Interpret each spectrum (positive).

spec = Spectrum(Title="S1", Z="1+", PrecursorMz=488.3565, peaks=[(88.113, 6), (89.060, 1), (102.129, 2), (121.065, 1, "C8H9O+"), (133.086, 2), (147.081, 1, "C10H11O+"), (165.090, 2, "C10H13O2+"), (177.110, 1), (233.192, 2, "C16H25O+"), (277.217, 5), (359.209, 13, "C18H31O7+"), (471.331, 29, "C26H47O7+"), (488.356, 100, "precursor")])
ID: The ion is C26H50NO7+. Class: Benzene and substituted derivatives. Eluted at 14.9 min.

spec = Spectrum(Title="S2", Z="1+", PrecursorMz=849.7021, peaks=[(184.073, 11, "C5H15NO4P+"), (762.597, 100, "C42H85NO8P+"), (849.711, 28, "precursor")])
ID: The ion is C47H98N2O8P+. Eluted at 9.6 min.

spec = Spectrum(Title="S3", Z="1+", PrecursorMz=658.5343, peaks=[(293.226, 6, "C22H29+"), (311.237, 11, "C22H31O+"), (313.275, 90, "C19H37O3+"), (339.290, 10), (385.275, 15, "C25H37O3+"), (623.476, 4), (623.508, 13, "C41H67O4+"), (641.509, 21), (658.538, 100, "precursor")])
ID: Tentative: DG 16:0_22:6 (C41H68O5, [M+NH4]+). Eluted at 7.3 min.

spec = Spectrum(Title="S4", Z="1+", PrecursorMz=638.5702, peaks=[(313.275, 21, "C19H37O3+"), (337.274, 13, "C21H37O3+"), (339.290, 40, "C21H39O3+"), (341.307, 16, "C21H41O3+"), (365.305, 20, "C23H41O3+"), (603.532, 100, "C39H71O4+"), (638.568, 73, "precursor")])
ID: Fragments are those of a diacylglycerol. Mass fits DG 36:2, C39H72O5, as [M+NH4]+. Eluted at 8.0 min.

spec = Spectrum(Title="S5", Z="1+", PrecursorMz=419.3122, peaks=[(57.074, 3), (59.063, 3), (71.088, 10), (85.104, 7), (88.113, 16), (89.117, 5), (127.148, 9, "C9H19+"), (149.023, 66, "C8H5O3+"), (167.033, 7, "C8H7O4+"), (275.163, 11, "C17H23O3+"), (293.173, 8, "C17H25O4+"), (298.902, 3), (298.941, 4), (314.975, 4), (340.945, 7), (358.953, 21), (384.328, 5), (402.341, 7), (419.316, 100, "precursor")])
ID: C26H43O4+; most likely C26H42O4 as [M+H]+. No structure assigned. Class: Benzene and substituted derivatives. Eluted at 15.0 min.
Chance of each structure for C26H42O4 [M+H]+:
  30% Diisononyl phthalate, CC(C)CCCCCCOC(=O)c1ccccc1C(=O)OCCCCCCC(C)C
  9% Bis(3,5,5-trimethylhexyl) phthalate, CC(CCOC(=O)c1ccccc1C(=O)OCCC(C)CC(C)(C)C)CC(C)(C)C
  4% Dinonyl phthalate, CCCCCCCCCOC(=O)c1ccccc1C(=O)OCCCCCCCCC
  3% bis(4,6-dimethylheptyl) benzene-1,2-dicarboxylate, CC(C)CC(C)CCCOC(=O)c1ccccc1C(=O)OCCCC(C)CC(C)C
  54% other

spec = Spectrum(Title="S6", Z="1+", PrecursorMz=800.6608, peaks=[(184.074, 17), (264.269, 13, "C18H34N+"), (590.587, 6, "C39H76NO2+"), (602.588, 28, "C40H76NO2+"), (604.602, 5, "C40H78NO2+"), (620.600, 34, "C40H78NO3+"), (659.589, 14), (741.483, 21), (782.650, 100, "C46H88NO8+"), (788.616, 7), (789.620, 10), (790.633, 5), (800.664, 84, "precursor")])
ID: [M+H]+ of HexCer 40:1;O3, C46H89NO9. Eluted at 7.7 min.

spec = Spectrum(Title="S7", Z="1+", PrecursorMz=730.5735, peaks=[(307.300, 2, "C21H39O+"), (339.290, 46, "C21H39O3+"), (392.294, 25), (462.299, 2, "C23H45NO6P+"), (589.558, 16, "C39H73O3+"), (712.557, 2), (730.575, 100, "precursor")])
ID: The ion is C41H81NO7P+. Class: Glycerophospholipids. Eluted at 7.8 min.

spec = Spectrum(Title="S8", Z="1+", PrecursorMz=648.6266, peaks=[(262.256, 6, "C18H32N+"), (264.269, 29, "C18H34N+"), (612.603, 9, "C42H78NO+"), (630.617, 100, "C42H80NO2+"), (648.630, 24, "precursor")])
ID: The ion is C42H82NO3+. Class: Sphingolipids. Eluted at 8.5 min.

spec = Spectrum(Title="S9", Z="1+", PrecursorMz=304.1744, peaks=[(69.034, 6, "C4H5O+"), (88.113, 29), (98.977, 14), (99.013, 6), (102.128, 4), (104.992, 4), (111.116, 12, "C8H15+"), (113.060, 95, "C6H9O2+"), (159.069, 4), (175.015, 5), (199.169, 11, "C12H23O2+"), (200.095, 6), (202.971, 5), (244.006, 5), (262.981, 27), (269.149, 9), (287.147, 46, "C14H23O6+"), (287.224, 14), (304.177, 100, "precursor")])
ID: The ion is C14H26NO6+. Eluted at 18.9 min.

spec = Spectrum(Title="S10", Z="1+", PrecursorMz=844.7469, peaks=[(261.218, 1), (313.274, 1, "C19H37O3+"), (523.471, 2, "C33H63O4+"), (545.457, 4, "C35H61O4+"), (547.472, 13, "C35H63O4+"), (549.486, 10, "C35H65O4+"), (571.474, 11, "C37H63O4+"), (573.484, 24, "C37H65O4+"), (575.503, 5, "C37H67O4+"), (577.515, 1, "C37H69O4+"), (599.499, 5, "C39H67O4+"), (601.523, 2, "C39H69O4+"), (659.597, 1, "C43H79O4+"), (786.617, 1), (809.717, 1), (827.709, 9, "C53H95O6+"), (842.050, 1), (844.739, 100, "precursor")])
ID: C53H98NO6+; most likely C53H94O6 as [M+NH4]+. No structure assigned. Class: Glycerolipids. Eluted at 10.0 min.

spec = Spectrum(Title="S11", Z="1+", PrecursorMz=837.6809, peaks=[(652.536, 6), (654.614, 13), (778.607, 23, "C44H86NNaO6P+"), (837.681, 100, "precursor")])
ID: C47H95N2NaO6P+; most likely C47H95N2O6P as [M+Na]+. No structure assigned. Eluted at 8.5 min.

spec = Spectrum(Title="S12", Z="1+", PrecursorMz=812.6973, peaks=[(264.268, 21, "C18H34N+"), (614.621, 13, "C42H80NO+"), (632.632, 43, "C42H82NO2+"), (650.642, 5, "C42H84NO3+"), (753.536, 4), (794.684, 100, "C48H92NO7+"), (812.690, 37, "precursor")])
ID: The ion is C48H94NO8+. Class: Sphingolipids. Eluted at 8.3 min.

spec = Spectrum(Title="S13", Z="1+", PrecursorMz=836.5417, peaks=[(184.073, 6), (651.533, 72), (695.502, 14, "C40H72O7P+"), (836.537, 100, "precursor")])
ID: Level 3: PS 40:6 | C46H78NO10P | [M+H]+. Eluted at 14.2 min.

spec = Spectrum(Title="S14", Z="1+", PrecursorMz=849.7007, peaks=[(184.073, 12, "C5H15NO4P+"), (762.600, 100, "C42H85NO8P+"), (791.628, 5, "C43H88N2O8P+")])
ID: The ion is C47H98N2O8P+. Eluted at 7.4 min.

spec = Spectrum(Title="S15", Z="1+", PrecursorMz=792.7062, peaks=[(493.424, 7, "C31H57O4+"), (495.440, 7, "C31H59O4+"), (507.443, 2, "C32H59O4+"), (519.441, 10, "C33H59O4+"), (521.455, 46, "C33H61O4+"), (533.457, 3, "C34H61O4+"), (535.470, 7, "C34H63O4+"), (547.472, 17, "C35H63O4+"), (549.488, 12, "C35H65O4+"), (575.503, 7, "C37H67O4+"), (651.534, 34), (734.576, 4), (792.707, 100, "precursor")])
ID: triacylglycerol; TG 46:2; C49H90O6; [M+NH4]+. Eluted at 9.8 min.

spec = Spectrum(Title="S16", Z="1+", PrecursorMz=214.1545, peaks=[(84.084, 4), (85.041, 17, "C3H5N2O+"), (113.035, 29, "C4H5N2O2+"), (127.086, 33, "C6H11N2O+"), (128.092, 3), (131.079, 3), (155.083, 29, "C7H11N2O2+"), (172.108, 4, "C7H14N3O2+"), (172.145, 6, "C8H18N3O+"), (172.983, 3), (197.083, 4), (197.128, 66, "C10H17N2O2+"), (214.155, 100, "precursor")])
ID: Tentative composition C10H20N3O2+. Eluted at 18.2 min.

spec = Spectrum(Title="S17", Z="1+", PrecursorMz=774.5984, peaks=[(184.073, 22, "C5H15NO4P+"), (633.580, 100, "C41H77O4+")])
ID: The ion is C43H85NO8P+. Class: Glycerophospholipids. Eluted at 8.0 min.

spec = Spectrum(Title="S18", Z="1+", PrecursorMz=892.6772, peaks=[(184.073, 11, "C5H15NO4P+"), (791.624, 1), (810.579, 1), (834.602, 18, "C48H85NO8P+"), (892.676, 100, "precursor")])
ID: Fragments are those of a phosphatidylcholine. Mass fits PC 44:5, C52H94NO8P, as [M+H]+. Eluted at 8.2 min.

spec = Spectrum(Title="S19", Z="1+", PrecursorMz=704.5565, peaks=[(294.315, 2, "C20H40N+"), (307.300, 3, "C21H39O+"), (313.275, 56, "C19H37O3+"), (392.293, 33, "C20H43NO4P+"), (436.283, 3, "C21H43NO6P+"), (563.540, 16, "C37H71O3+"), (704.560, 100, "precursor")])
ID: C39H79NO7P+; most likely C39H78NO7P as [M+H]+. No structure assigned. Class: Glycerophospholipids. Eluted at 7.7 min.

spec = Spectrum(Title="S20", Z="1+", PrecursorMz=946.9219, peaks=[(591.572, 9, "C39H75O3+"), (619.602, 100, "C41H79O3+"), (659.598, 12), (929.889, 9, "C61H117O5+"), (946.909, 61, "precursor")])
ID: C61H120NO5+; most likely C61H116O5 as [M+NH4]+. No structure assigned. Class: Glycerolipids. Eluted at 11.7 min.

spec = Spectrum(Title="S21", Z="1+", PrecursorMz=662.5693, peaks=[(203.180, 8, "C15H23+"), (269.225, 10, "C20H29+"), (285.280, 4, "C18H37O2+"), (287.236, 18, "C20H31O+"), (341.306, 100, "C21H41O3+"), (361.277, 23), (627.531, 27, "C41H71O4+"), (645.548, 38, "C41H73O5+")])
ID: The ion is C41H76NO5+. Class: Glycerolipids. Eluted at 8.1 min.

spec = Spectrum(Title="S22", Z="1+", PrecursorMz=488.3611, peaks=[(88.114, 7), (102.129, 2), (102.133, 1), (121.067, 2), (133.086, 2), (165.092, 2, "C10H13O2+"), (177.111, 2), (209.117, 2, "C12H17O3+"), (233.186, 2), (277.215, 4), (359.208, 14, "C18H31O7+"), (471.333, 35, "C26H47O7+"), (488.359, 100, "precursor")])
ID: The ion is C26H50NO7+. Class: Benzene and substituted derivatives. Eluted at 15.4 min.

spec = Spectrum(Title="S23", Z="1+", PrecursorMz=877.8005, peaks=[(552.513, 2), (576.512, 3), (577.518, 16), (578.525, 26), (579.526, 3), (580.531, 4), (603.533, 10), (604.537, 15), (605.542, 1), (606.539, 1), (790.624, 2), (811.788, 1, "C50H103N2O5+"), (877.798, 100, "precursor")])
ID: C54H105N2O6+ fits the precursor and fragments; [M+NH4]+ of C54H101NO6. Structure not assigned. Eluted at 10.4 min.

spec = Spectrum(Title="S24", Z="1+", PrecursorMz=444.4034, peaks=[(88.114, 12), (102.128, 20), (121.065, 7, "C8H9O+"), (121.102, 6, "C9H13+"), (133.086, 6), (139.111, 12, "C9H15O+"), (165.091, 8, "C10H13O2+"), (185.117, 82, "C10H17O3+"), (203.129, 4, "C10H19O4+"), (209.120, 4), (233.190, 5, "C16H25O+"), (277.219, 10), (297.241, 11), (315.181, 51), (315.257, 16), (427.307, 72), (427.379, 100, "C26H51O4+"), (444.406, 31, "precursor")])
ID: The ion is C26H54NO4+. Class: Fatty Acyls. Eluted at 13.4 min.

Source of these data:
Organism or sample type: Mus musculus
Study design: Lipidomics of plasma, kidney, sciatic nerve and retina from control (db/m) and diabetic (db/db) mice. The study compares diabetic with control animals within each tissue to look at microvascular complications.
Genotype: db/db
Material: retina
Health: diabetic
Enos background: +/+
Data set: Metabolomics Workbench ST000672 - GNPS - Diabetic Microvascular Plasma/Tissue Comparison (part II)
